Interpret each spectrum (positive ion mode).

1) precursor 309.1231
309.1235 26 C18H17N2O3+ (precursor)
264.1218 11
263.1183 100 C17H15N2O+ loss of CH2O2
176.0709 2
161.0715 2
160.0634 7
148.0759 2
134.0602 2
130.0654 7 C9H8N+
120.0809 1
Interpretation: Likely formula C18H16N2O3 ([M+H]+, ion C18H17N2O3+). Class: Carboxylic acids and derivatives. Estimated probability 0.91. tR 5.1 min.
Possible structures for C18H16N2O3 [M+H]+ (probability): O=C(O)C(Cc1ccccc1)N=Cc1c(O)[nH]c2ccccc12 (in silico) 15%; not listed 85%

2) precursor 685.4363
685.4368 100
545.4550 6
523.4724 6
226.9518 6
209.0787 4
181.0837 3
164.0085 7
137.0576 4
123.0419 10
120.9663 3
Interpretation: No confident match or formula. tR 10.7 min.

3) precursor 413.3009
395.2912 44 C22H39N2O4+ loss of H2O
377.2805 12 C22H37N2O3+ loss of 2 H2O
205.1954 10 C15H25+
171.0768 24 C7H11N2O3+
155.0817 9 C7H11N2O2+
145.0974 100 C6H13N2O2+
129.1024 31 C6H13N2O+
123.1171 10 C9H15+
109.1014 13 C8H13+
100.0759 19 C5H10NO+
Interpretation: Likely formula C22H40N2O5 ([M+H]+, ion C22H41N2O5+). Estimated probability 0.82. tR 5.5 min.

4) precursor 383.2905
383.2909 6 C21H39N2O4+ (precursor)
366.2836 5
365.2805 39 C21H37N2O3+ loss of H2O
347.2696 7 C21H35N2O2+ loss of 2 H2O
199.1443 10 C10H19N2O2+
191.1795 4 C14H23+
155.0817 28 C7H11N2O2+
135.1171 5 C10H15+
129.1024 100 C6H13N2O+
109.1013 5 C8H13+
Interpretation: Likely formula C21H38N2O4 ([M+H]+, ion C21H39N2O4+). Class: Carboxylic acids and derivatives. Estimated probability 0.88. tR 5.2 min.

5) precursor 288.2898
288.2900 100 C17H38NO2+ (precursor)
242.1538 3
215.0835 2
145.1013 5
123.0804 1
116.1069 1
113.0598 1
111.0805 1 C7H11O+
109.1013 1 C8H13+
106.0864 11
Interpretation: Ion formula C17H38NO2+; adduct and structure open. Estimated probability 0.98. tR 5.7 min.

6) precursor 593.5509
593.5509 100 C38H73O4+ (precursor)
239.2369 11 C16H31O+
221.2266 4 C16H29+
165.1640 6 C12H21+
137.1325 12 C10H17+
125.1328 5 C9H17+
123.1168 18 C9H15+
123.0417 6
111.1169 16 C8H15+
109.1013 40 C8H13+
Interpretation: Ion formula C38H73O4+; adduct and structure open. Estimated probability 0.99. tR 10.8 min.

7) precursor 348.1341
302.1291 11 C19H16N3O+ loss of CH2O2
285.1026 7 C19H13N2O+ loss of CH5NO2
217.0611 25 C11H9N2O3+
215.0818 100 C12H11N2O2+
189.0742 7
188.0708 100 C11H10NO2+
170.0602 7 C11H8NO+
169.0762 15 C11H9N2+
161.0711 10 C9H9N2O+
146.0602 28 C9H8NO+
Interpretation: Likely formula C20H17N3O3 ([M+H]+, ion C20H18N3O3+). Estimated probability 0.98. tR 5.2 min.

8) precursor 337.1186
320.1115 11
319.1081 100 C19H15N2O3+ loss of H2O
301.0974 51 C19H13N2O2+ loss of 2 H2O
291.1130 22 C18H15N2O2+ loss of CH2O2
275.1181 14 C18H15N2O+ loss of CH2O3
273.1025 14 C18H13N2O+ loss of CH2O2 + H2O
237.1025 21 C15H13N2O+
186.0551 69 C11H8NO2+
170.0602 19 C11H8NO+
158.0603 39 C10H8NO+
Interpretation: Likely formula C19H16N2O4 ([M+H]+, ion C19H17N2O4+). Estimated probability 0.94. tR 5.2 min.

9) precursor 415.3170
415.3176 3 C22H43N2O5+ (precursor)
397.3068 16 C22H41N2O4+ loss of H2O
380.2994 6
379.2962 32 C22H39N2O3+ loss of 2 H2O
215.1394 8 C10H19N2O3+
171.0767 18 C7H11N2O3+
146.1006 3
145.0974 100 C6H13N2O2+
109.1014 3
100.0758 16 C5H10NO+
Interpretation: Likely formula C22H42N2O5 ([M+H]+, ion C22H43N2O5+). Class: Carboxylic acids and derivatives. Estimated probability 0.95. tR 5.3 min.

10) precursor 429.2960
411.2859 18 C22H39N2O5+ loss of H2O
393.2749 10 C22H37N2O4+ loss of 2 H2O
365.2804 4 C21H37N2O3+ loss of CH2O2 + H2O
221.1902 6 C15H25O+
215.1393 6 C10H19N2O3+
203.1798 5 C15H23+
171.0767 20 C7H11N2O3+
145.0974 100 C6H13N2O2+
127.0868 15 C6H11N2O+
100.0758 21 C5H10NO+
Interpretation: Likely formula C22H40N2O6 ([M+H]+, ion C22H41N2O6+). Class: Carboxylic acids and derivatives. Estimated probability 0.97. tR 5.3 min.

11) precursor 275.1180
275.1182 31 C18H15N2O+ (precursor)
247.1234 10 C17H15N2+ loss of CO
182.0603 4 C12H8NO+ loss of C6H7N
159.0636 3
158.0604 100 C10H8NO+
144.0764 2
143.0732 45 C10H9N+•
132.0446 24 C8H6NO+
130.0654 30 C9H8N+
113.0599 1
Interpretation: Likely formula C18H14N2O ([M+H]+, ion C18H15N2O+). Class: Indoles and derivatives. Estimated probability 0.91. tR 5.3 min.
Possible structures for C18H14N2O [M+H]+ (probability): 2-(1H-indol-3-ylmethyl)-1H-indole-3-carbaldehyde, O=Cc1c(Cc2c[nH]c3ccccc23)[nH]c2ccccc12 30%; 1,2-bis(1H-indol-3-yl)ethanone, O=C(Cc1c[nH]c2ccccc12)c1c[nH]c2ccccc12 11%; not listed 59%

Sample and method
Species: Streptomyces sp.
MS platform: Q Exactive
Extract: methanol
Method: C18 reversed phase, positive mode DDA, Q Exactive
Time: 14 days
Medium: ISP-2 agar
Material: culture extract
Study: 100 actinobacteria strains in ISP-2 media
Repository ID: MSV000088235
